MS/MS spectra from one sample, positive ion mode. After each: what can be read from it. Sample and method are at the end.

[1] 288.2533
dominant (above 40% of base peak) | 88.076 [C4H10NO+],106.087 [C4H12NO2+]
intermediate (10-40%) | 70.066 [C4H8N+],227.201 [C14H27O2+]
minor (below 10%) | 57.071 [C4H9+],288.253 [precursor]
Assignment: [M+H]+ of Lauryl diethanolamide (C16H33NO3); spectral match. C(CCCCCC)CCCCC(=O)N(CCO)CCO Chain, branch and double-bond positions are not determined. Compound class: Fatty Acyls. RT = 10.9 min

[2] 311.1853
dominant (above 40% of base peak) | 167.107 [C10H15O2+],265.180 [C16H25O3+],293.176 [C17H25O4+]
intermediate (10-40%) | 57.071 [C4H9+],69.071 [C5H9+],81.071 [C6H9+],93.070 [C7H9+],95.086 [C7H11+],107.086 [C8H11+],109.102 [C8H13+],121.102 [C9H13+],139.112 [C9H15O+],209.117 [C12H17O3+]
minor (below 10%) | 67.055 [C5H7+],111.044 [C6H7O2+],237.112 [C13H17O4+],265.209,275.201
Assignment: Likely formula C17H26O5 ([M+H]+, ion C17H27O5+). RT = 10.8 min

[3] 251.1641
dominant (above 40% of base peak) | 57.071 [C4H9+],195.102 [C11H15O3+],251.164 [precursor]
intermediate (10-40%) | 67.055 [C5H7+],69.071 [C5H9+],71.086 [C5H11+],81.070 [C6H9+],87.045 [C4H7O2+],93.070 [C7H9+],95.086 [C7H11+],99.081 [C6H11O+],107.086 [C8H11+],109.101 [C8H13+],119.086 [C9H11+],121.102 [C9H13+],123.117 [C9H15+],135.117 [C10H15+],139.039 [C7H7O3+]
Assignment: Likely formula C15H22O3 ([M+H]+, ion C15H23O3+). RT = 11.1 min.
Possible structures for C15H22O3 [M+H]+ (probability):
0.15 3,5-Di-Tert-Butyl-4-Hydroxybenzoic Acid, CC(C)(C)c1cc(C(=O)O)cc(C(C)(C)C)c1O
0.85 not listed

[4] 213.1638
dominant (above 40% of base peak) | 88.076,171.117 [C13H15+],213.164 [precursor]
intermediate (10-40%) | 69.071 [C5H9+],81.070 [C6H9+],83.086 [C6H11+],95.086 [C7H11+],129.070 [C10H9+],143.086 [C11H11+],145.101 [C11H13+],157.101 [C12H13+]
minor (below 10%) | 57.071 [C4H9+],67.055 [C5H7+],97.102 [C7H13+],107.145,114.055,135.117 [C10H15+],139.077
Assignment: Ion formula C16H21+; adduct and structure open. RT = 10.8 min.
Possible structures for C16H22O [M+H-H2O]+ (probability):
0.12 1,1,4a-trimethyl-3,4,9,9a-tetrahydro-2H-fluoren-9-ol, CC1(C)CCCC2(C)c3ccccc3C(O)C12
0.06 1,4a-dimethyl-2,3,4,9,10,10a-hexahydrophenanthren-1-ol, CC1(O)CCCC2(C)c3ccccc3CCC12
0.82 not listed

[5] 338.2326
dominant (above 40% of base peak) | 193.122 [C12H17O2+]
intermediate (10-40%) | 57.071 [C4H9+],62.061 [C2H8NO+],133.101 [C10H13+],147.117 [C11H15+],179.107 [C11H15O2+],221.118 [C13H17O3+],249.186 [C16H25O2+],310.237,338.229
minor (below 10%) | 126.055 [C6H8NO2+],165.055 [C9H9O3+],175.112 [C12H15O+],219.011,264.160 [C15H22NO3+],282.170 [C15H24NO4+],292.226,320.221
Assignment: Ion formula C19H32NO4+; adduct and structure open. RT = 10.7 min

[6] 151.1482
dominant (above 40% of base peak) | 95.086 [C7H11+],109.102 [C8H13+],151.148 [precursor]
intermediate (10-40%) | 57.071 [C4H9+],67.055 [C5H7+],81.070 [C6H9+],123.117 [C9H15+]
minor (below 10%) | 69.071 [C5H9+],93.070 [C7H9+],105.070,107.086 [C8H11+],109.065,123.080
Assignment: Ion formula C11H19+; adduct and structure open. RT = 10.7 min

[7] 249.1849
dominant (above 40% of base peak) | 79.055 [C6H7+],93.070 [C7H9+],107.086 [C8H11+],121.101 [C9H13+],135.117 [C10H15+],249.185 [precursor]
intermediate (10-40%) | 55.055 [C4H7+],67.055 [C5H7+],69.071 [C5H9+],81.070 [C6H9+],91.055 [C7H7+],95.086 [C7H11+],105.070 [C8H9+],109.102 [C8H13+],119.086 [C9H11+],133.101 [C10H13+],147.117 [C11H15+],189.164
Assignment: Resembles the [M+H-H2O]+ spectrum of FA 18:3;O (m/z 277.2162); the precursor differs by -C2H4. 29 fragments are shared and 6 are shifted. That gives C16H25O2+. RT = 10.8 min

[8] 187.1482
dominant (above 40% of base peak) | 131.086 [C10H11+],145.101 [C11H13+],187.148 [precursor]
intermediate (10-40%) | 72.938,90.948,91.054 [C7H7+],105.070 [C8H9+],113.964,117.070 [C9H9+],131.974,159.117 [C12H15+],169.101
minor (below 10%) | 55.935,67.055 [C5H7+],95.086 [C7H11+],119.085 [C9H11+],141.070,181.987
Assignment: Ion formula C14H19+; adduct and structure open. RT = 10.6 min

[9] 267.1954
dominant (above 40% of base peak) | 57.071 [C4H9+],97.102 [C7H13+],101.024 [C4H5O3+],119.085 [C9H11+],133.101 [C10H13+],179.107 [C11H15O2+],267.195 [precursor]
intermediate (10-40%) | 55.055 [C4H7+],69.070 [C5H9+],73.029 [C3H5O2+],83.086 [C6H11+],95.086 [C7H11+],111.117 [C8H15+],119.049 [C8H7O+],137.096 [C9H13O+],151.112 [C10H15O+],193.122 [C12H17O2+],197.117 [C11H17O3+]
Assignment: Ion formula C16H27O3+; adduct and structure open. RT = 11.0 min

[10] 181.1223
dominant (above 40% of base peak) | 181.122 [precursor]
intermediate (10-40%) | 67.055 [C5H7+],81.070 [C6H9+],83.050 [C5H7O+],93.070 [C7H9+],95.086 [C7H11+],107.086 [C8H11+],111.081 [C7H11O+],121.102 [C9H13+],123.081 [C8H11O+],135.117 [C10H15+],153.128 [C10H17O+]
minor (below 10%) | 55.055 [C4H7+],69.071 [C5H9+],79.055 [C6H7+],83.086 [C6H11+],97.065 [C6H9O+],163.112 [C11H15O+]
Assignment: Ion formula C11H17O2+; adduct and structure open. RT = 10.8 min

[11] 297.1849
dominant (above 40% of base peak) | 67.055 [C5H7+],69.070 [C5H9+],81.070 [C6H9+],83.086 [C6H11+],93.070 [C7H9+],95.086 [C7H11+],107.086 [C8H11+],109.101 [C8H13+],119.050 [C8H7O+],121.102 [C9H13+],133.065 [C9H9O+],201.128 [C14H17O+],203.143 [C14H19O+],283.030,297.185 [precursor]
intermediate (10-40%) | 135.081 [C9H11O+],189.127 [C13H17O+],219.149
Assignment: Ion formula C20H25O2+; adduct and structure open. RT = 10.8 min

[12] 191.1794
dominant (above 40% of base peak) | 93.070 [C7H9+],95.086 [C7H11+],107.086 [C8H11+],121.101 [C9H13+],135.117 [C10H15+],191.180 [precursor]
intermediate (10-40%) | 55.055 [C4H7+],57.070 [C4H9+],67.055 [C5H7+],69.070 [C5H9+],79.055 [C6H7+],81.071 [C6H9+],83.086 [C6H11+],97.102 [C7H13+],109.102 [C8H13+],123.117 [C9H15+],149.132 [C11H17+]
minor (below 10%) | 145.101
Assignment: Ion formula C14H23+; adduct and structure open. RT = 11.0 min

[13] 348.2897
dominant (above 40% of base peak) | 74.097 [C4H12N+]
intermediate (10-40%) | 257.190,275.201 [C18H27O2+]
minor (below 10%) | 57.071 [C4H9+],85.065 [C5H9O+]
Assignment: Ion formula C22H38NO2+; adduct and structure open. RT = 10.9 min

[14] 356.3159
dominant (above 40% of base peak) | 74.097 [C4H12N+]
intermediate (10-40%) | 57.071 [C4H9+],73.047,91.058
minor (below 10%) | 89.120,92.058,224.268,285.011,286.010
Assignment: Ion formula C21H42NO3+; adduct and structure open. RT = 11.1 min

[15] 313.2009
dominant (above 40% of base peak) | 57.071 [C4H9+],83.086 [C6H11+],101.024 [C4H5O3+],123.044 [C7H7O2+],179.107 [C11H15O2+],221.117,225.112 [C12H17O4+],267.196 [C16H27O3+]
intermediate (10-40%) | 97.102 [C7H13+],119.086 [C9H11+],133.101 [C10H13+],161.096 [C11H13O+],167.107 [C10H15O2+],169.049 [C8H9O4+],175.112,193.122 [C12H17O2+],197.117 [C11H17O3+],249.185 [C16H25O2+]
Assignment: Ion formula C17H29O5+; adduct and structure open. RT = 10.7 min

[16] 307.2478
dominant (above 40% of base peak) | 57.034 [C3H5O+],57.071 [C4H9+],71.086 [C5H11+],75.045 [C3H7O2+]
intermediate (10-40%) | 59.050 [C3H7O+],85.102 [C6H13+],87.045 [C4H7O2+],93.055 [C3H9O3+],131.070 [C6H11O3+]
minor (below 10%) | 73.029 [C3H5O2+],83.086 [C6H11+],89.060 [C4H9O2+],101.060 [C5H9O2+],119.070 [C5H11O3+],133.086 [C6H13O3+],149.081 [C6H13O4+]
Assignment: Likely formula C16H34O5 ([M+H]+, ion C16H35O5+). Class: Glycerolipids. RT = 10.6 min.
Possible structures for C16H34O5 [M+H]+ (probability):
0.44 3-(3-decoxy-2-hydroxypropoxy)propane-1,2-diol, CCCCCCCCCCOCC(O)COCC(O)CO
0.04 3-[2-hydroxy-3-(2-propylheptoxy)propoxy]propane-1,2-diol, CCCCCC(CCC)COCC(O)COCC(O)CO
0.03 CCCCCCCCCCOC(CO)COCC(O)CO (in silico)
0.49 not listed

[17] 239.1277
dominant (above 40% of base peak) | 57.071 [C4H9+],85.029 [C4H5O2+],133.101 [C10H13+],137.060 [C8H9O2+],153.055 [C8H9O3+],165.055 [C9H9O3+],193.123 [C12H17O2+],221.118 [C13H17O3+]
intermediate (10-40%) | 69.071 [C5H9+],95.086 [C7H11+],109.101 [C8H13+],119.085 [C9H11+],123.080 [C8H11O+],147.117 [C11H15+],175.111 [C12H15O+],177.127,183.065 [C9H11O4+],203.106 [C13H15O2+]
Assignment: Ion formula C13H19O4+; adduct and structure open. RT = 11.0 min

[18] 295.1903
dominant (above 40% of base peak) | 57.071 [C4H9+],83.086 [C6H11+],85.029 [C4H5O2+],101.024 [C4H5O3+],137.060 [C8H9O2+],175.112 [C12H15O+],193.122 [C12H17O2+],221.117 [C13H17O3+]
intermediate (10-40%) | 69.071 [C5H9+],81.070 [C6H9+],95.086 [C7H11+],97.102 [C7H13+],133.101 [C10H13+],165.055 [C9H9O3+],179.107 [C11H15O2+],183.065 [C9H11O4+],249.184,267.195 [C16H27O3+]
Assignment: Ion formula C17H27O4+; adduct and structure open. RT = 11.0 min.
Possible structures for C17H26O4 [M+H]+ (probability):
0.14 CC(C)(C)C1=CC(O)(CCC(=O)O)C=C(C(C)(C)C)C1=O
0.86 not listed

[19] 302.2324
dominant (above 40% of base peak) | 74.061 [C3H8NO+],102.055 [C4H8NO2+],120.066 [C4H10NO3+]
intermediate (10-40%) | 56.050 [C3H6N+],227.200 [C14H27O2+]
minor (below 10%) | 57.071 [C4H9+],71.086 [C5H11+],85.102 [C6H13+],95.086 [C7H11+]
Assignment: Likely formula C16H31NO4 ([M+H]+, ion C16H32NO4+). Class: Carboxylic acids and derivatives. RT = 11.1 min.
Possible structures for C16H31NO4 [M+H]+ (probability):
0.39 2-[dodecanoyl(2-hydroxyethyl)amino]acetic acid, CCCCCCCCCCCC(=O)N(CCO)CC(=O)O
0.09 Thr-C12:0, CCCCCCCCCCCC(=O)NC(C(=O)O)C(C)O
0.52 not listed

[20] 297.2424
dominant (above 40% of base peak) | 67.055 [C5H7+],69.071 [C5H9+],81.070 [C6H9+],95.086 [C7H11+],107.086 [C8H11+],109.102 [C8H13+],116.972,133.065 [C9H9O+],189.127,201.128,283.030
intermediate (10-40%) | 83.086 [C6H11+],93.070 [C7H9+],121.101 [C9H13+],123.117 [C9H15+],135.080 [C9H11O+],135.117 [C10H15+],279.173
Assignment: Ion formula C18H33O3+; adduct and structure open. RT = 10.9 min

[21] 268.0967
dominant (above 40% of base peak) | 268.097 [precursor]
intermediate (10-40%) | 212.107 [C14H14NO+]
minor (below 10%) | 67.022,81.070 [C6H9+],95.086,184.112 [C13H14N+],240.102 [C15H14NO2+]
Assignment: Ion formula C16H14NO3+; adduct and structure open. Class: Coumarins and derivatives. RT = 10.8 min

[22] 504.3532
dominant (above 40% of base peak) | 126.055 [C6H8NO2+]
intermediate (10-40%) | 84.045 [C4H6NO+],138.055 [C7H8NO2+],204.087 [C8H14NO5+]
minor (below 10%) | 74.097 [C4H12N+],144.065 [C6H10NO3+],168.065 [C8H10NO3+],186.076 [C8H12NO4+],218.022
Assignment: Tentative composition C26H50NO8+. RT = 10.6 min

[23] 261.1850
dominant (above 40% of base peak) | 81.070 [C6H9+],91.055 [C7H7+],105.070 [C8H9+],119.086 [C9H11+],133.101 [C10H13+],147.117 [C11H15+],159.117 [C12H15+],261.185 [precursor]
intermediate (10-40%) | 67.055 [C5H7+],69.070 [C5H9+],79.055 [C6H7+],93.071 [C7H9+],95.086 [C7H11+],107.086 [C8H11+],121.102 [C9H13+],131.086 [C10H11+],145.101 [C11H13+],161.133 [C12H17+]
Assignment: Ion formula C17H25O2+; adduct and structure open. RT = 10.9 min

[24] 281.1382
dominant (above 40% of base peak) | 69.034 [C4H5O+],107.086 [C8H11+],135.081 [C9H11O+]
intermediate (10-40%) | 57.034 [C3H5O+],61.029 [C2H5O2+],83.050 [C5H7O+],85.029 [C4H5O2+],91.040 [C3H7O3+],111.044 [C6H7O2+]
minor (below 10%) | 55.055 [C4H7+],81.034 [C5H5O+],81.071 [C6H9+],87.045 [C4H7O2+],95.086 [C7H11+],109.102 [C8H13+],119.086 [C9H11+],129.055 [C6H9O3+],266.999
Assignment: Ion formula C15H21O5+; adduct and structure open. RT = 11.0 min.
Possible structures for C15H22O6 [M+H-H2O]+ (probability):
0.27 Cc1ccc(C2OC(CO)C(O)C(C(O)CO)O2)cc1C
0.09 Cc1ccc(C2OCC(O)C(C(O)C(O)CO)O2)cc1C
0.07 Cc1ccc(C2OCC(O)C(C(O)C(O)CO)O2)c(C)c1
0.57 not listed

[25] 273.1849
dominant (above 40% of base peak) | 273.185 [precursor]
intermediate (10-40%) | 69.071 [C5H9+],119.049 [C8H7O+],119.086 [C9H11+],131.085 [C10H11+],145.101 [C11H13+],157.101 [C12H13+],159.117 [C12H15+],171.117 [C13H15+],175.112 [C12H15O+],185.096 [C13H13O+],189.128 [C13H17O+],213.164 [C16H21+],231.174 [C16H23O+],255.175 [C18H23O+]
minor (below 10%) | 117.070 [C9H9+],199.112 [C14H15O+],237.164 [C18H21+]
Assignment: Ion formula C18H25O2+; adduct and structure open. RT = 10.6 min

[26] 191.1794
dominant (above 40% of base peak) | 95.086 [C7H11+],107.086 [C8H11+],109.101 [C8H13+],121.101 [C9H13+],135.117 [C10H15+],191.179 [precursor]
intermediate (10-40%) | 57.071 [C4H9+],69.070 [C5H9+],79.055 [C6H7+],81.071 [C6H9+],83.086 [C6H11+],93.070 [C7H9+],131.086,149.133 [C11H17+],173.096
minor (below 10%) | 67.055 [C5H7+],97.102 [C7H13+],145.101
Assignment: Ion formula C14H23+; adduct and structure open. RT = 10.7 min

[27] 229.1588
dominant (above 40% of base peak) | 229.159 [precursor]
intermediate (10-40%) | 159.080 [C11H11O+],169.101 [C13H13+],185.132 [C14H17+],187.112 [C13H15O+],211.148 [C16H19+]
minor (below 10%) | 117.070 [C9H9+],131.086 [C10H11+],141.070 [C11H9+],143.086 [C11H11+],145.101 [C11H13+],155.086 [C12H11+],157.101 [C12H13+],159.117 [C12H15+],173.096 [C12H13O+],173.133 [C13H17+],183.117 [C14H15+],187.148 [C14H19+]
Assignment: Ion formula C16H21O+; adduct and structure open. RT = 10.6 min

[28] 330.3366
dominant (above 40% of base peak) | 330.337 [precursor]
intermediate (10-40%) | 88.076,106.087
minor (below 10%) | 57.070 [C4H9+],70.066,71.086 [C5H11+],74.097,98.985,102.092,233.809,284.091,303.331,312.326 [C20H42NO+]
Assignment: Ion formula C20H44NO2+; adduct and structure open. Class: Fatty Acyls. RT = 10.8 min

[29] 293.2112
dominant (above 40% of base peak) | 67.055 [C5H7+],81.070 [C6H9+],93.070 [C7H9+],95.086 [C7H11+],123.081 [C8H11O+],275.201 [C18H27O2+],293.210 [precursor]
intermediate (10-40%) | 69.070 [C5H9+],79.055 [C6H7+],95.050 [C6H7O+],105.070 [C8H9+],107.086 [C8H11+],109.101 [C8H13+],119.086 [C9H11+],121.101 [C9H13+],133.101 [C10H13+],177.127,191.143
Assignment: [M+H-2H2O]+ of FA 18:2;O3, C18H32O5; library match, given at the level the spectrum supports. Compound class: fatty acid. RT = 10.8 min

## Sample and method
Sample origin: Tolypothrix tenuis SAG 94.79
Acquired on: Q Exactive HF
Setting: shaking flask culture
Material: culture supernatant
Extract: solid phase extraction
Study: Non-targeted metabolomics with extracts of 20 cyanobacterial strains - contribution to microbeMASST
